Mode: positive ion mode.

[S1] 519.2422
271.188 / 255 "C13H28NaO4+" | 299.183 / 129 "C14H28NaO5+" | 415.229 / 105 "C19H36NaO8+" | 433.241 / 389 "C19H38NaO9+" | 475.252 / 999 "C21H40NaO10+" | 519.241 / 952 "precursor"
Result: Ion C22H40NaO12+, likely [M+Na]+ of C22H40O12; structure open. Confidence 0.97. tR 207 s.

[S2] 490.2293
85.028 / 205 "C4H5O2+" | 87.008 / 66 "C3H3O3+" | 97.029 / 108 "C5H5O2+" | 99.044 / 56 "C5H7O2+" | 105.018 / 163 "C3H5O4+" | 109.028 / 86 "C6H5O2+" | 109.065 / 71 "C7H9O+" | 121.102 / 48 "C9H13+" | 123.081 / 999 "C8H11O+" | 127.039 / 205 "C6H7O3+" | 145.050 / 96 "C6H9O4+" | 151.112 / 50 "C10H15O+" | 159.029 / 68 "C6H7O5+" | 163.039 / 79 "C9H7O3+" | 163.112 / 46 "C11H15O+" | 177.054 / 105 "C10H9O3+" | 181.122 / 146 "C11H17O2+" | 189.127 / 47 "C13H17O+" | 207.138 / 220 "C13H19O2+" | 225.149 / 440 "C13H21O3+"
Result: Ion C22H36NO11+, likely [M+NH4]+ of C22H32O11; structure open. Confidence 0.98. tR 171 s.

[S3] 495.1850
107.093 / 19 | 163.038 / 27 "C9H7O3+" | 178.229 / 22 | 335.299 / 22 | 409.185 / 110 "C19H30NaO8+" | 451.194 / 411 "C21H32NaO9+" | 495.183 / 999 "precursor"
Result: Ion C22H32NaO11+, likely [M+Na]+ of C22H32O11; structure open. Confidence 0.94. tR 157 s.

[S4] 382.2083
81.034 / 139 "C5H5O+" | 85.029 / 973 "C4H5O2+" | 87.008 / 274 "C3H3O3+" | 97.029 / 479 "C5H5O2+" | 99.044 / 189 "C5H7O2+" | 105.018 / 840 "C3H5O4+" | 109.029 / 331 "C6H5O2+" | 127.039 / 999 "C6H7O3+" | 129.018 / 49 "C5H5O4+" | 145.049 / 424 "C6H9O4+" | 159.029 / 183 "C6H7O5+" | 189.040 / 59 "C7H9O6+" | 231.050 / 309 | 249.059 / 55 | 336.979 / 40
Result: Ion C16H32NO9+, likely [M+NH4]+ of C16H28O9; structure open. Confidence 1.00. tR 197 s.

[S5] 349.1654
91.054 / 39 | 93.070 / 73 "C7H9+" | 105.070 / 213 "C8H9+" | 107.086 / 64 "C8H11+" | 117.070 / 63 "C9H9+" | 129.070 / 45 "C10H9+" | 130.078 / 77 | 131.085 / 133 "C10H11+" | 133.102 / 91 "C10H13+" | 142.078 / 33 | 143.086 / 336 "C11H11+" | 145.101 / 999 "C11H13+" | 157.101 / 358 "C12H13+" | 171.118 / 76 "C13H15+" | 185.132 / 555 "C14H17+" | 199.148 / 143 "C15H19+" | 227.144 / 61 "C16H19O+" | 245.154 / 438 "C16H21O2+" | 253.857 / 36 | 280.146 / 30 | 349.163 / 130 "precursor"
Result: Tentative composition C19H25O6+. Confidence 0.51. tR 198 s.

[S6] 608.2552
99.044 / 33 | 105.070 / 232 "C8H9+" | 121.065 / 43 "C8H9O+" | 133.065 / 79 "C9H9O+" | 133.101 / 38 | 145.101 / 410 "C11H13+" | 159.117 / 160 "C12H15+" | 161.096 / 100 "C11H13O+" | 163.039 / 42 "C9H7O3+" | 169.102 / 39 | 173.096 / 420 "C12H13O+" | 175.039 / 38 | 177.055 / 41 "C10H9O3+" | 187.112 / 310 "C13H15O+" | 197.096 / 89 "C14H13O+" | 205.123 / 780 "C13H17O2+" | 207.066 / 151 "C11H11O4+" | 215.107 / 999 "C14H15O2+" | 233.118 / 523 "C14H17O3+" | 337.130 / 73 "C17H21O7+" | 355.141 / 43 | 499.182 / 118 "C23H31O12+"
Result: Tentative composition C26H42NO15+. Confidence 0.68. tR 186 s.

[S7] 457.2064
83.050 / 39 | 85.029 / 60 "C4H5O2+" | 107.086 / 77 "C8H11+" | 109.065 / 245 "C7H9O+" | 109.101 / 75 "C8H13+" | 121.101 / 181 "C9H13+" | 127.039 / 50 "C6H7O3+" | 133.101 / 496 "C10H13+" | 135.081 / 166 "C9H11O+" | 137.096 / 309 "C9H13O+" | 149.133 / 129 "C11H17+" | 151.112 / 165 "C10H15O+" | 163.148 / 123 "C12H19+" | 173.133 / 178 "C13H17+" | 191.143 / 999 "C13H19O+" | 191.246 / 43 | 209.154 / 279 "C13H21O2+" | 264.713 / 39 | 265.141 / 33 | 293.032 / 38 | 324.387 / 39
Result: Ion C22H33O10+, likely [M+H]+ of C22H32O10; structure open. Confidence 0.96. tR 178 s.
Ranked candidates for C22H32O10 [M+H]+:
  CC1=CC(=O)CC(C)(C)C1C=CC(C)OC1OC(COC(=O)CC(=O)O)C(O)C(O)C1O (in silico): 0.19
  other: 0.81

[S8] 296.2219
177.128 / 42 "C12H17O+" | 185.870 / 39 | 187.149 / 55 "C14H19+" | 191.143 / 240 "C13H19O+" | 205.158 / 241 "C14H21O+" | 215.144 / 90 "C15H19O+" | 233.154 / 648 "C15H21O2+" | 235.244 / 41 | 251.164 / 999 "C15H23O3+" | 279.125 / 51
Result: Tentative composition C17H30NO3+. Confidence 0.54. tR 192 s.

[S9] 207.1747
81.070 / 40 "C6H9+" | 83.086 / 231 "C6H11+" | 93.070 / 40 "C7H9+" | 95.086 / 70 "C7H11+" | 105.070 / 22 "C8H9+" | 107.086 / 62 "C8H11+" | 109.101 / 115 "C8H13+" | 111.080 / 396 "C7H11O+" | 119.049 / 25 | 119.085 / 50 "C9H11+" | 121.101 / 50 "C9H13+" | 123.080 / 111 "C8H11O+" | 123.117 / 162 "C9H15+" | 133.101 / 96 "C10H13+" | 137.096 / 51 "C9H13O+" | 137.133 / 39 "C10H17+" | 147.117 / 53 "C11H15+" | 149.132 / 79 "C11H17+" | 151.112 / 223 "C10H15O+" | 165.128 / 82 "C11H17O+" | 189.164 / 65 "C14H21+" | 207.175 / 999 "precursor"
Result: Ion formula C14H23O+; adduct and structure open. Confidence 1.00. tR 211 s.
Ranked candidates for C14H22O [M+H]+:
  CC(=O)C(C)=CC1C(C)=CCCC1(C)C: 0.08
  alpha-Irone, CC(=O)C=CC1C(C)=CCC(C)C1(C)C: 0.05
  other: 0.87

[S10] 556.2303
110.096 / 197 "C7H12N+" | 120.081 / 96 "C8H10N+" | 135.982 / 60 | 138.092 / 404 "C8H12NO+" | 163.039 / 109 "C9H7O3+" | 166.086 / 999 "C9H12NO2+" | 281.092 / 70 "C16H13N2O3+" | 283.107 / 109 "C16H15N2O3+" | 293.093 / 78 "C17H13N2O3+" | 295.109 / 60 | 299.103 / 74 "C16H15N2O4+" | 308.385 / 53 | 327.097 / 203 "C17H15N2O5+" | 339.098 / 323 "C18H15N2O5+" | 359.125 / 247 "C18H19N2O6+" | 371.124 / 88 "C19H19N2O6+" | 464.181 / 211 "C25H26N3O6+" | 492.178 / 438 "C26H26N3O7+"
Result: Ion C28H34N3O9+, likely [M+H]+ of C28H33N3O9; structure open. Confidence 0.93. tR 176 s.

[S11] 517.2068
109.065 / 150 "C7H9O+" | 163.039 / 999 "C9H7O3+" | 175.039 / 39 | 193.123 / 416 "C12H17O2+" | 207.065 / 119 "C11H11O4+" | 307.080 / 37
Result: Ion formula C27H33O10+; adduct and structure open. Confidence 0.99. tR 158 s.

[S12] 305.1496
122.060 / 96 "C7H8NO+" | 124.076 / 42 "C7H10NO+" | 136.076 / 626 "C8H10NO+" | 152.071 / 216 "C8H10NO2+" | 164.071 / 999 "C9H10NO2+" | 166.086 / 47 "C9H12NO2+" | 170.081 / 49 "C8H12NO3+" | 182.081 / 213 "C9H12NO3+" | 287.140 / 71 "C16H19N2O3+"
Result: Ion formula C16H21N2O4+; adduct and structure open. Confidence 1.00. tR 154 s.

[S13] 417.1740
109.101 / 65 "C8H13+" | 123.117 / 44 "C9H15+" | 151.113 / 82 "C10H15O+" | 156.808 / 49 | 169.122 / 810 "C10H17O2+" | 219.058 / 37 | 331.175 / 60 "C16H27O7+" | 352.142 / 44 | 373.182 / 468 "C16H30NaO8+" | 417.173 / 999 "precursor"
Result: Ion C17H30NaO10+, likely [M+Na]+ of C17H30O10; structure open. This ion alone may not settle the call. Confidence 0.90. tR 149 s.

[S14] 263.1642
87.044 / 64 "C4H7O2+" | 93.070 / 72 "C7H9+" | 105.070 / 183 "C8H9+" | 107.086 / 64 "C8H11+" | 119.086 / 157 "C9H11+" | 131.086 / 174 "C10H11+" | 145.101 / 999 "C11H13+" | 157.101 / 261 "C12H13+" | 159.117 / 583 "C12H15+" | 173.133 / 170 "C13H17+" | 175.112 / 76 "C12H15O+" | 185.132 / 305 "C14H17+" | 187.112 / 436 "C13H15O+" | 199.148 / 158 "C15H19+" | 203.107 / 66 "C13H15O2+" | 203.144 / 245 "C14H19O+" | 205.122 / 655 "C13H17O2+" | 217.159 / 165 "C15H21O+" | 219.138 / 184 "C14H19O2+" | 227.143 / 237 "C16H19O+" | 245.154 / 558 "C16H21O2+" | 263.164 / 229 "precursor"
Result: Ion formula C16H23O3+; adduct and structure open. Confidence 0.99. tR 188 s.

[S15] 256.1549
79.055 / 52 "C6H7+" | 81.070 / 65 "C6H9+" | 109.101 / 97 "C8H13+" | 125.060 / 487 "C7H9O2+" | 133.101 / 65 "C10H13+" | 135.117 / 44 "C10H15+" | 147.117 / 39 | 175.112 / 43 "C12H15O+" | 177.127 / 42 "C12H17O+" | 193.123 / 603 "C12H17O2+" | 221.118 / 110 "C13H17O3+" | 232.928 / 32 | 239.128 / 999 "C13H19O4+" | 256.154 / 244 "precursor"
Result: Ion formula C13H22NO4+; adduct and structure open. Confidence 0.99. tR 172 s.

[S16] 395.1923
81.034 / 65 "C5H5O+" | 85.029 / 431 "C4H5O2+" | 87.008 / 193 "C3H3O3+" | 97.029 / 158 "C5H5O2+" | 99.044 / 74 "C5H7O2+" | 105.018 / 359 "C3H5O4+" | 109.029 / 206 "C6H5O2+" | 111.117 / 640 "C8H15+" | 127.039 / 467 "C6H7O3+" | 129.127 / 999 "C8H17O+" | 145.049 / 121 "C6H9O4+" | 231.050 / 94
Result: Ion C17H31O10+, likely [M+H]+ of C17H30O10; structure open. Confidence 0.97. tR 148 s.

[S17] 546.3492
85.029 / 77 "C4H5O2+" | 115.075 / 69 "C6H11O2+" | 117.091 / 999 "C6H13O2+" | 163.039 / 36 | 175.133 / 405 "C9H19O3+" | 233.175 / 117 "C12H25O4+" | 367.269 / 531 "C18H39O7+"
Result: Ion C24H52NO12+, likely [M+NH4]+ of C24H48O12; structure open. Confidence 0.94. tR 167 s.
Ranked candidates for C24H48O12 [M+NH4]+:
  CC(CO)OCC(C)OCC(C)OCC(C)OCC(C)OCC(C)OC1OC(CO)C(O)C(O)C1O (in silico): 0.08
  CC(O)COC(C)COC(C)COC(C)COC(C)COC(C)COC1OC(CO)C(O)C(O)C1O (in silico): 0.08
  other: 0.84

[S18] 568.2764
105.070 / 59 "C8H9+" | 107.086 / 45 "C8H11+" | 109.101 / 43 "C8H13+" | 119.086 / 334 "C9H11+" | 121.101 / 34 | 131.086 / 106 "C10H11+" | 133.101 / 395 "C10H13+" | 135.117 / 42 "C10H15+" | 145.101 / 57 "C11H13+" | 147.044 / 87 "C9H7O2+" | 147.117 / 35 | 158.109 / 50 | 163.039 / 640 "C9H7O3+" | 173.133 / 287 "C13H17+" | 175.148 / 999 "C13H19+" | 191.144 / 374 "C13H19O+" | 209.154 / 47 "C13H21O2+" | 325.095 / 30
Result: Ion C28H42NO11+, likely [M+NH4]+ of C28H38O11; structure open. Confidence 0.98. tR 176 s.
Ranked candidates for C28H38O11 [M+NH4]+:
  CC(C=CC1(O)C(C)CC(=O)CC1(C)C)OC1OC(COC(=O)C=Cc2ccc(O)c(O)c2)C(O)C(O)C1O: 0.17
  other: 0.83

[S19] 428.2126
85.029 / 174 "C4H5O2+" | 89.060 / 233 "C4H9O2+" | 97.028 / 106 "C5H5O2+" | 101.096 / 116 "C6H13O+" | 105.018 / 86 "C3H5O4+" | 107.070 / 315 "C4H11O3+" | 109.028 / 46 "C6H5O2+" | 127.039 / 234 "C6H7O3+" | 145.050 / 119 "C6H9O4+" | 162.091 / 43 "C10H12NO+" | 163.133 / 999 "C8H19O3+"
Result: Ion C17H34NO11+, likely [M+NH4]+ of C17H30O11; structure open. Confidence 1.00. tR 158 s.
Ranked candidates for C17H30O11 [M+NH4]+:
  CCCCOCCOCCOC1OC(COC(=O)CC(=O)O)C(O)C(O)C1O (in silico): 0.22
  other: 0.78

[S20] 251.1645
93.070 / 45 "C7H9+" | 107.086 / 85 "C8H11+" | 121.101 / 142 "C9H13+" | 131.086 / 47 "C10H11+" | 133.101 / 67 "C10H13+" | 135.117 / 102 "C10H15+" | 145.101 / 121 "C11H13+" | 147.117 / 49 "C11H15+" | 149.096 / 146 "C10H13O+" | 159.117 / 61 "C12H15+" | 163.112 / 62 "C11H15O+" | 163.148 / 68 "C12H19+" | 173.133 / 71 "C13H17+" | 177.128 / 71 "C12H17O+" | 177.164 / 72 "C13H21+" | 187.148 / 141 "C14H19+" | 191.109 / 59 | 191.143 / 841 "C13H19O+" | 205.159 / 576 "C14H21O+" | 215.143 / 260 "C15H19O+" | 233.154 / 999 "C15H21O2+" | 251.164 / 820 "precursor"
Result: Ion formula C15H23O3+; adduct and structure open. Confidence 1.00. tR 191 s.

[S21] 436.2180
81.033 / 58 "C5H5O+" | 81.070 / 281 "C6H9+" | 85.029 / 588 "C4H5O2+" | 87.008 / 377 "C3H3O3+" | 93.070 / 546 "C7H9+" | 95.085 / 298 "C7H11+" | 97.029 / 369 "C5H5O2+" | 97.065 / 423 "C6H9O+" | 99.043 / 56 "C5H7O2+" | 105.018 / 496 "C3H5O4+" | 107.086 / 686 "C8H11+" | 109.029 / 127 "C6H5O2+" | 109.102 / 106 "C8H13+" | 127.039 / 452 "C6H7O3+" | 128.909 / 58 | 135.117 / 999 "C10H15+" | 137.132 / 150 "C10H17+" | 145.050 / 247 "C6H9O4+" | 153.128 / 559 "C10H17O+" | 159.029 / 100 "C6H7O5+" | 171.138 / 79 "C10H19O2+" | 239.164 / 79 "C14H23O3+"
Result: Ion C19H34NO10+, likely [M+NH4]+ of C19H30O10; structure open. Confidence 0.98. tR 162 s.
Ranked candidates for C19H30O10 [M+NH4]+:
  CC(C)C1=CC(OC2OC(COC(=O)CC(=O)O)C(O)C(O)C2O)C(C)(O)CC1: 0.11
  CC(C)C1=C(OC2OC(COC(=O)CC(=O)O)C(O)C(O)C2O)CC(C)(O)CC1: 0.04
  other: 0.85

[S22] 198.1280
91.054 / 999 "C7H7+" | 106.065 / 35 | 180.138 / 139 | 181.101 / 71 "C14H13+" | 198.128 / 130 "precursor"
Result: Ion formula C14H16N+; adduct and structure open. Confidence 1.00. tR 149 s.

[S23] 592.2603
97.065 / 43 "C6H9O+" | 105.070 / 172 "C8H9+" | 107.049 / 33 | 121.065 / 259 "C8H9O+" | 125.060 / 78 "C7H9O2+" | 133.065 / 201 "C9H9O+" | 143.070 / 86 "C7H11O3+" | 145.101 / 367 "C11H13+" | 159.081 / 100 "C11H11O+" | 159.117 / 150 "C12H15+" | 163.039 / 38 | 173.096 / 841 "C12H13O+" | 187.112 / 569 "C13H15O+" | 197.097 / 195 "C14H13O+" | 205.123 / 227 "C13H17O2+" | 215.107 / 999 "C14H15O2+" | 233.117 / 744 "C14H17O3+" | 337.128 / 208 "C17H21O7+" | 355.139 / 88 "C17H23O8+" | 499.182 / 33
Result: Ion formula C26H42NO14+; adduct and structure open. Confidence 0.95. tR 190 s.

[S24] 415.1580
167.031 / 90 "C6H8NaO4+" | 185.042 / 61 "C6H10NaO5+" | 227.053 / 250 "C8H12NaO6+" | 271.042 / 739 "C9H12NaO8+" | 329.156 / 64 | 371.168 / 215 "C16H28NaO8+" | 415.158 / 999 "precursor"
Result: Ion C17H28NaO10+, likely [M+Na]+ of C17H28O10; structure open. Confidence 0.94. tR 205 s.
Ranked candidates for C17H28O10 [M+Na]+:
  CCCCCCCC(=O)OC1OC(COC(=O)CC(=O)O)C(O)C(O)C1O (in silico): 0.19
  other: 0.81

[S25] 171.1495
83.086 / 121 "C6H11+" | 88.953 / 40 | 89.071 / 701 "C3H9N2O+" | 171.149 / 999 "precursor"
Result: Ion C9H19N2O+, likely [M+H]+ of C9H18N2O; structure open. Confidence 0.94. tR 167 s.
Ranked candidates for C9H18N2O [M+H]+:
  2-amino-N-cyclohexylpropanamide, CC(N)C(=O)NC1CCCCC1: 0.08
  2-(methylamino)-N-(1-methylcyclopentyl)acetamide, CNCC(=O)NC1(C)CCCC1: 0.04
  1-Cyclohexyl-3-ethylurea, CCNC(=O)NC1CCCCC1: 0.04
  other: 0.84

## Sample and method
Species: Cucumis melo
MS platform: q-exactive
This injection: time: 45 days plant; material: leaf; treatment: seed bacterization with Bacillus subtilis 3610
Title: Bacterized plants 2 - control and 3610
